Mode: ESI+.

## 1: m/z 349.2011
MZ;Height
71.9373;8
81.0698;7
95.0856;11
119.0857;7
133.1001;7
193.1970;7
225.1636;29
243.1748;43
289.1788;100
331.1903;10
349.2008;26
C20H29O5+; most likely C20H28O5 as [M+H]+. No structure assigned. (p = 0.96). Eluted at 3.2 min.
Peak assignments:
81.0698 C6H9+
95.0856 C7H11+
119.0857 C9H11+
225.1636 C17H21+
243.1748 C17H23O+
289.1788 C18H25O3+ loss of C2H4O2
331.1903 C20H27O4+ loss of H2O
349.2008 C20H29O5+ (precursor)
Chance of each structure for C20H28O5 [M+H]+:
Gibberellin A53, C=C1CC23CC1(O)CCC2C1(C)CCCC(C)(C(=O)O)C1C3C(=O)O (0.18)
CC(=O)OC1CCC2(C)C(C1)CC1OC3OC(=O)C4(C)CCC2C1C34 (0.07)
none of these (0.75)

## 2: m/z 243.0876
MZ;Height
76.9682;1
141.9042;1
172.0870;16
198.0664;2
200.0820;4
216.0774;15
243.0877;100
Best structure, with high confidence: lumichrome, Cc1cc2nc3[nH]c(=O)[nH]c(=O)c3nc2cc1C (C12H10N4O2, [M+H]+). Class: Pteridines and derivatives. (p = 0.95). Eluted at 3.2 min.
Peak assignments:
172.0870 C10H10N3+ loss of C2HNO2
198.0664 C11H8N3O+ loss of CH3NO
200.0820 C11H10N3O+ loss of HNCO
216.0774 C11H10N3O2+ loss of HCN
243.0877 C12H11N4O2+ (precursor)
Chance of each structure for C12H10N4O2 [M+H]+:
lumichrome, Cc1cc2nc3[nH]c(=O)[nH]c(=O)c3nc2cc1C (0.95)
none of these (0.05)

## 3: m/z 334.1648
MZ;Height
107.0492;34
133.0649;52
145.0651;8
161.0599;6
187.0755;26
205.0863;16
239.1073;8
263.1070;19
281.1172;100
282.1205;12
Composition C18H24NO5+; not identified further. (p = 1.00). Eluted at 3.2 min.
Peak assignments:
107.0492 C7H7O+
133.0649 C9H9O+
145.0651 C10H9O+
161.0599 C10H9O2+
187.0755 C12H11O2+
205.0863 C12H13O3+
239.1073 C16H15O2+ loss of C2H9NO3
263.1070 C18H15O2+ loss of H9NO3
281.1172 C18H17O3+ loss of 2 H2O + NH3

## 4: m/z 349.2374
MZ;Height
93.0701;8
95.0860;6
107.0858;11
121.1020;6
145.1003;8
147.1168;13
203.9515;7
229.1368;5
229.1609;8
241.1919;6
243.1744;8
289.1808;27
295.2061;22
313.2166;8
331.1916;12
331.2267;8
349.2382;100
Composition C21H33O4+; not identified further. (p = 0.99). Eluted at 3.3 min.
Peak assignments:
93.0701 C7H9+
95.0860 C7H11+
107.0858 C8H11+
121.1020 C9H13+
145.1003 C11H13+
147.1168 C11H15+
243.1744 C17H23O+
289.1808 C18H25O3+ loss of C3H8O
295.2061 C21H27O+ loss of 3 H2O
313.2166 C21H29O2+ loss of 2 H2O
331.2267 C21H31O3+ loss of H2O
349.2382 C21H33O4+ (precursor)
Chance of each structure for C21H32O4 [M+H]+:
Alfadolone, CC12CC(=O)C3C(CCC4CC(O)CCC43C)C1CCC2C(=O)CO (0.33)
CC(=O)C1(O)CCC2C3CCC4CC(O)CCC4(C)C3C(=O)CC21C (0.20)
CC12CCC(O)CC1CCC1C2C(=O)CC2(C)C1CCC(=O)C2(C)O (0.08)
CC(=O)C1(O)CCC2C3CCC4(C)CC(O)CCC4(C)C3C(=O)CC21 (0.07)
CC12CC(=O)C3C(CCC4CC(O)CCC43C)C1CCC2CC(=O)O (0.05)
none of these (0.27)

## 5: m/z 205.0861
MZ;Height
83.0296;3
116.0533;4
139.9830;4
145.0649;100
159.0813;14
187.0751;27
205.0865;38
Composition C12H13O3+; not identified further. (p = 1.00). Eluted at 3.3 min.
Peak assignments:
145.0649 C10H9O+ loss of C2H4O2
159.0813 C11H11O+ loss of CH2O2
187.0751 C12H11O2+ loss of H2O
205.0865 C12H13O3+ (precursor)
Chance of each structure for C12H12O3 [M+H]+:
3-(3-oxo-1,2-dihydroinden-5-yl)propanoic acid, O=C(O)CCc1ccc2c(c1)C(=O)CC2 (0.04)
2-(6-methyl-3-oxo-1,2-dihydroinden-1-yl)acetic acid, Cc1ccc2c(c1)C(CC(=O)O)CC2=O (0.04)
2-(5-methyl-3-oxo-1,2-dihydroinden-1-yl)acetic acid, Cc1ccc2c(c1)C(=O)CC2CC(=O)O (0.03)
none of these (0.89)

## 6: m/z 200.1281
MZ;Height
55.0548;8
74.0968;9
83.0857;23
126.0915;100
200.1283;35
Composition C10H18NO3+; not identified further. (p = 1.00). Eluted at 3.3 min.
Peak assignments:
55.0548 C4H7+
74.0968 C4H12N+
83.0857 C6H11+
126.0915 C7H12NO+ loss of C3H6O2
200.1283 C10H18NO3+ (precursor)

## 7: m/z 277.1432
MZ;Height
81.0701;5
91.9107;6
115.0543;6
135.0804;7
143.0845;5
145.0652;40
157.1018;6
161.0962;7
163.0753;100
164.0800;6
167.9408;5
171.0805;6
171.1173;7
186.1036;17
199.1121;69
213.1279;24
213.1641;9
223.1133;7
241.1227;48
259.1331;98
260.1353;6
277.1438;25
Composition C16H21O4+; not identified further. (p = 1.00). Eluted at 3.3 min.
Peak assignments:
81.0701 C6H9+
115.0543 C9H7+
135.0804 C9H11O+
145.0652 C10H9O+
157.1018 C12H13+
161.0962 C11H13O+
163.0753 C10H11O2+
171.0805 C12H11O+
171.1173 C13H15+
186.1036 C13H14O+•
199.1121 C14H15O+ loss of C2H6O3
213.1279 C15H17O+ loss of CH2O2 + H2O
241.1227 C16H17O2+ loss of 2 H2O
259.1331 C16H19O3+ loss of H2O
277.1438 C16H21O4+ (precursor)

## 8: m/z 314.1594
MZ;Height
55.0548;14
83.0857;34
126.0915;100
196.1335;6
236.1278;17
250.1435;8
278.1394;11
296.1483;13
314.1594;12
Composition C15H24NO6+; not identified further. Class: Carboxylic acids and derivatives. (p = 0.97). Eluted at 3.3 min.
Peak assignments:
55.0548 C4H7+
83.0857 C6H11+
126.0915 C7H12NO+
196.1335 C11H18NO2+
236.1278 C13H18NO3+ loss of C2H6O3
250.1435 C14H20NO3+ loss of CH2O2 + H2O
278.1394 C15H20NO4+ loss of 2 H2O
296.1483 C15H22NO5+ loss of H2O
314.1594 C15H24NO6+ (precursor)

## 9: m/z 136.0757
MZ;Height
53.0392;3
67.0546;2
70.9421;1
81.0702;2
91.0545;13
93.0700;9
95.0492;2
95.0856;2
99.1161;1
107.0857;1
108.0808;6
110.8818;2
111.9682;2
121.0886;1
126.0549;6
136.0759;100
Composition C8H10NO+; not identified further. (p = 1.00). Eluted at 3.3 min.
Peak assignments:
53.0392 C4H5+ loss of C4H5NO
67.0546 C5H7+ loss of C3H3NO
81.0702 C6H9+ loss of C2HNO
91.0545 C7H7+ loss of CH3NO
93.0700 C7H9+ loss of HNCO
95.0492 C6H7O+ loss of C2H3N
108.0808 C7H10N+ loss of CO
136.0759 C8H10NO+ (precursor)

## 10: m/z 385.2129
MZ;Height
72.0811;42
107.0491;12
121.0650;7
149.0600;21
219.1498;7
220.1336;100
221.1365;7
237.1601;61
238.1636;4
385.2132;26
Composition C22H29N2O4+; not identified further. (p = 0.98). Eluted at 3.4 min.
Peak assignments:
72.0811 C4H10N+
107.0491 C7H7O+
121.0650 C8H9O+
149.0600 C9H9O2+
219.1498 C13H19N2O+
220.1336 C13H18NO2+
237.1601 C13H21N2O2+
385.2132 C22H29N2O4+ (precursor)

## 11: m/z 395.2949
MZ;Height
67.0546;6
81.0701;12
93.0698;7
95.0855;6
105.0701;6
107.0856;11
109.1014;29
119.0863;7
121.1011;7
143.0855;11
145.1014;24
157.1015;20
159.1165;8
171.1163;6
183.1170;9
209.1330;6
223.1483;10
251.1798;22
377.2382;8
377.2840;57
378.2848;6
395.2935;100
Composition C27H39O2+; not identified further. Class: Steroids and steroid derivatives. (p = 0.99). Eluted at 3.4 min.
Peak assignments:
67.0546 C5H7+
81.0701 C6H9+
93.0698 C7H9+
95.0855 C7H11+
105.0701 C8H9+
107.0856 C8H11+
109.1014 C8H13+
119.0863 C9H11+
121.1011 C9H13+
143.0855 C11H11+
145.1014 C11H13+
157.1015 C12H13+
159.1165 C12H15+
171.1163 C13H15+
183.1170 C14H15+
209.1330 C16H17+
223.1483 C17H19+
251.1798 C19H23+
377.2840 C27H37O+ loss of H2O
395.2935 C27H39O2+ (precursor)

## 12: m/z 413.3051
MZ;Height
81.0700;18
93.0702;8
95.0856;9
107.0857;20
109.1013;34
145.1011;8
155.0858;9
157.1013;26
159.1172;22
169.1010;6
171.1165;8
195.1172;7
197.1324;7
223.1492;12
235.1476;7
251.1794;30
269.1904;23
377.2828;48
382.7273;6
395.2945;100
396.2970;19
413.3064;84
Composition C27H41O3+; not identified further. Class: Steroids and steroid derivatives. (p = 1.00). Eluted at 3.4 min.
Peak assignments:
81.0700 C6H9+
93.0702 C7H9+
95.0856 C7H11+
107.0857 C8H11+
109.1013 C8H13+
145.1011 C11H13+
155.0858 C12H11+
157.1013 C12H13+
159.1172 C12H15+
169.1010 C13H13+
171.1165 C13H15+
195.1172 C15H15+
197.1324 C15H17+
223.1492 C17H19+
251.1794 C19H23+
269.1904 C19H25O+
377.2828 C27H37O+ loss of 2 H2O
395.2945 C27H39O2+ loss of H2O
413.3064 C27H41O3+ (precursor)

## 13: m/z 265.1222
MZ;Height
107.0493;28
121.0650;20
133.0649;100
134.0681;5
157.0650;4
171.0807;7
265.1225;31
Composition C18H17O2+; not identified further. (p = 1.00). Eluted at 3.4 min.
Peak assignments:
107.0493 C7H7O+
121.0650 C8H9O+
133.0649 C9H9O+
157.0650 C11H9O+
171.0807 C12H11O+ loss of C6H6O
265.1225 C18H17O2+ (precursor)

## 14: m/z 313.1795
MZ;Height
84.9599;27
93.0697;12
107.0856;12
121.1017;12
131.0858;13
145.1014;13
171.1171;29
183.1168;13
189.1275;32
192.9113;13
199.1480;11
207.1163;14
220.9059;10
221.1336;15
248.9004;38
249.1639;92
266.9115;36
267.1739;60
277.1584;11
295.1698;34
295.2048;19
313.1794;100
Composition C20H25O3+; not identified further. (p = 0.90). Eluted at 3.5 min.
Peak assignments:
93.0697 C7H9+
107.0856 C8H11+
121.1017 C9H13+
131.0858 C10H11+
145.1014 C11H13+
171.1171 C13H15+
183.1168 C14H15+
189.1275 C13H17O+
199.1480 C15H19+
207.1163 C16H15+
249.1639 C19H21+ loss of CH2O2 + H2O
267.1739 C19H23O+ loss of CH2O2
277.1584 C20H21O+ loss of 2 H2O
295.1698 C20H23O2+ loss of H2O
313.1794 C20H25O3+ (precursor)

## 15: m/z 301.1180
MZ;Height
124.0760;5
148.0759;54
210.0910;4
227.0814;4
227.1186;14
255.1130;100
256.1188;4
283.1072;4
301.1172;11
C16H17N2O4+; most likely C16H16N2O4 as [M+H]+. No structure assigned. (p = 0.89). Eluted at 3.5 min.
Peak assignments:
124.0760 C7H10NO+
148.0759 C9H10NO+
227.0814 C13H11N2O2+ loss of C3H6O2
227.1186 C14H15N2O+ loss of C2H2O3
255.1130 C15H15N2O2+ loss of CH2O2
283.1072 C16H15N2O3+ loss of H2O
301.1172 C16H17N2O4+ (precursor)

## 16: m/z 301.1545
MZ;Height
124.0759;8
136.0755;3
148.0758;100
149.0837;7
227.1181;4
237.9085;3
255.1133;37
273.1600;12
Composition C17H21N2O3+; not identified further. (p = 1.00). Eluted at 3.5 min.
Peak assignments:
124.0759 C7H10NO+
148.0758 C9H10NO+
227.1181 C14H15N2O+ loss of C3H6O2
255.1133 C15H15N2O2+ loss of C2H6O
273.1600 C16H21N2O2+ loss of CO

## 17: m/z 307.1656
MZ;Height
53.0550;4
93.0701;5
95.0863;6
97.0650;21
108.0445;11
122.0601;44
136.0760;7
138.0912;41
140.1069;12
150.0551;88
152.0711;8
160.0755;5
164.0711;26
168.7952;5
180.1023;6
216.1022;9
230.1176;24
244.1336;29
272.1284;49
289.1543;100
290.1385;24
Composition C16H23N2O4+; not identified further. (p = 0.98). Eluted at 3.5 min.
Peak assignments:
93.0701 C7H9+
95.0863 C7H11+
97.0650 C6H9O+
108.0445 C6H6NO+
122.0601 C7H8NO+
136.0760 C8H10NO+
138.0912 C8H12NO+
140.1069 C8H14NO+
150.0551 C8H8NO2+
152.0711 C8H10NO2+
160.0755 C10H10NO+
164.0711 C9H10NO2+
180.1023 C10H14NO2+
216.1022 C13H14NO2+ loss of C3H9NO2
230.1176 C14H16NO2+ loss of C2H7NO2
244.1336 C15H18NO2+ loss of CH5NO2
272.1284 C16H18NO3+ loss of H2O + NH3
289.1543 C16H21N2O3+ loss of H2O
290.1385 C16H20NO4+ loss of NH3

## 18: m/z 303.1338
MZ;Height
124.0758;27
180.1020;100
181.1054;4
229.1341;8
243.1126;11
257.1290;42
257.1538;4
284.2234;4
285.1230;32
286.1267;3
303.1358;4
C16H19N2O4+; most likely C16H18N2O4 as [M+H]+. No structure assigned. (p = 0.92). Eluted at 3.6 min.
Peak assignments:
124.0758 C7H10NO+
180.1020 C10H14NO2+
229.1341 C14H17N2O+ loss of C2H2O3
243.1126 C14H15N2O2+ loss of C2H4O2
257.1290 C15H17N2O2+ loss of CH2O2
285.1230 C16H17N2O3+ loss of H2O
303.1358 C16H19N2O4+ (precursor)
Chance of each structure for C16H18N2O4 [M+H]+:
C=CC1=C(C)C(=CC2=C(C)C(CCC(=O)O)C(=O)N2)NC1=O (0.17)
none of these (0.83)

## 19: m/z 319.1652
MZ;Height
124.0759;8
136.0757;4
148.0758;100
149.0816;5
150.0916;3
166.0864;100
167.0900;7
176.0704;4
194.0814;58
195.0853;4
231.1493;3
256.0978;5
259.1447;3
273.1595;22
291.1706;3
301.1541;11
C17H23N2O4+; most likely C17H22N2O4 as [M+H]+. No structure assigned. (p = 0.96). Eluted at 3.6 min.
Peak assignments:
124.0759 C7H10NO+
148.0758 C9H10NO+
166.0864 C9H12NO2+
194.0814 C10H12NO3+
256.0978 C15H14NO3+ loss of C2H9NO
273.1595 C16H21N2O2+ loss of CH2O2
301.1541 C17H21N2O3+ loss of H2O

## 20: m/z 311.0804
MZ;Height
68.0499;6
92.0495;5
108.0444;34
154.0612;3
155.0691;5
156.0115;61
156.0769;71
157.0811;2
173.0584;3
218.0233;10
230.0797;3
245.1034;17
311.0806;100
[M+H]+ of Sulfadimethoxine (C12H14N4O4S); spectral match. c1c(NS(=O)(=O)c2ccc(N)cc2)nc(OC)nc1OC The isomer Sulfadoxine (COc1ncnc(NS(=O)(=O)c2ccc(N)cc2)c1OC) fits about as well. Eluted at 3.6 min.
Peak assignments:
92.0495 C6H6N+
108.0444 C6H6NO+
154.0612 C6H8N3O2+
156.0115 C6H6NO2S+
156.0769 C6H10N3O2+
218.0233 C6H8N3O4S+ loss of C6H7N
245.1034 C12H13N4O2+ loss of H2O2S
311.0806 C12H15N4O4S+ (precursor)

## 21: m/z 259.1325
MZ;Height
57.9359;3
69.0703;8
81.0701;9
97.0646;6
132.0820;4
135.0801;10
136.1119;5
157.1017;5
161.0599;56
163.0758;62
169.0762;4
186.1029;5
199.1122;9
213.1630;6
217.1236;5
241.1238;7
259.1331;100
Composition C16H19O3+; not identified further. (p = 1.00). Eluted at 3.7 min.
Peak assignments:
69.0703 C5H9+
81.0701 C6H9+
97.0646 C6H9O+
135.0801 C9H11O+
157.1017 C12H13+
161.0599 C10H9O2+ loss of C6H10O
163.0758 C10H11O2+ loss of C6H8O
199.1122 C14H15O+ loss of C2H4O2
259.1331 C16H19O3+ (precursor)

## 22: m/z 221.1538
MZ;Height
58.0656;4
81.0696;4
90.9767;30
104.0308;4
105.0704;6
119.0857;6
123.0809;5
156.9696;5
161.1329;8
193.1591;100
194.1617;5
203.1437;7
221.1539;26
Composition C14H21O2+; not identified further. (p = 1.00). Eluted at 3.8 min.
Peak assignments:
105.0704 C8H9+
119.0857 C9H11+
123.0809 C8H11O+ loss of C6H10O
161.1329 C12H17+ loss of C2H4O2
193.1591 C13H21O+ loss of CO
203.1437 C14H19O+ loss of H2O
221.1539 C14H21O2+ (precursor)

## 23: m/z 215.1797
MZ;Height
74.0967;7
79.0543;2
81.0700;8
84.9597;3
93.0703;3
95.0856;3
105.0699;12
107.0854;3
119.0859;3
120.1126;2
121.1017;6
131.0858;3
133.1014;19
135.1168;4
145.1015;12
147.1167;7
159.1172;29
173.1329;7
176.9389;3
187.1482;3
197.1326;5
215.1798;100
Composition C16H23+; not identified further. (p = 1.00). Eluted at 3.8 min.
Peak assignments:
79.0543 C6H7+
81.0700 C6H9+
93.0703 C7H9+
95.0856 C7H11+
105.0699 C8H9+
107.0854 C8H11+
119.0859 C9H11+ loss of C7H12
121.1017 C9H13+ loss of C7H10
131.0858 C10H11+ loss of C6H12
133.1014 C10H13+ loss of C6H10
135.1168 C10H15+ loss of C6H8
145.1015 C11H13+ loss of C5H10
147.1167 C11H15+ loss of C5H8
159.1172 C12H15+ loss of C4H8
173.1329 C13H17+ loss of C3H6
187.1482 C14H19+ loss of C2H4
215.1798 C16H23+ (precursor)

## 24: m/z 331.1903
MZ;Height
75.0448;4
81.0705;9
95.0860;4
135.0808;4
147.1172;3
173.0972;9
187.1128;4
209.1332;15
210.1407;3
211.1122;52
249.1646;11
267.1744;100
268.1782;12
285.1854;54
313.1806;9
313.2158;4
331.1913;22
Composition C20H27O4+; not identified further. Class: Prenol lipids. (p = 1.00). Eluted at 3.8 min.
Peak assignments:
75.0448 C3H7O2+
81.0705 C6H9+
95.0860 C7H11+
135.0808 C9H11O+
173.0972 C12H13O+
209.1332 C16H17+
211.1122 C15H15O+
249.1646 C19H21+ loss of CH6O4
267.1744 C19H23O+ loss of CH2O2 + H2O
285.1854 C19H25O2+ loss of CH2O2
313.1806 C20H25O3+ loss of H2O
331.1913 C20H27O4+ (precursor)

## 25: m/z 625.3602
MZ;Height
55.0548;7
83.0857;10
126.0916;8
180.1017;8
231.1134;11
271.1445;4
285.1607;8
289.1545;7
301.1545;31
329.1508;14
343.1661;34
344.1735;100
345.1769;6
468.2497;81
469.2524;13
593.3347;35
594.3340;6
C34H49N4O7+; most likely C34H48N4O7 as [M+H]+. No structure assigned. Class: Tetrapyrroles and derivatives. (p = 0.98). Eluted at 3.8 min.
Peak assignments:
55.0548 C4H7+
83.0857 C6H11+
126.0916 C7H12NO+
180.1017 C10H14NO2+
231.1134 C13H15N2O2+
271.1445 C16H19N2O2+
285.1607 C17H21N2O2+
289.1545 C16H21N2O3+
301.1545 C17H21N2O3+
329.1508 C18H21N2O4+
343.1661 C19H23N2O4+
344.1735 C19H24N2O4+•
468.2497 C26H34N3O5+
593.3347 C33H45N4O6+ loss of CH4O

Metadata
Source: Rattus norvegicus
Mass spectrometer: Q Exactive
Preparation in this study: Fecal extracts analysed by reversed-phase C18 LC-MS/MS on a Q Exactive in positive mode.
This injection: treatment: prebiotic diet; setting: normal light-dark cycle; material: feces
Title: ONR Primary - Rat - fecal
Keywords: ONR, Stool, metabolomics, sleep, GNPS
Accession: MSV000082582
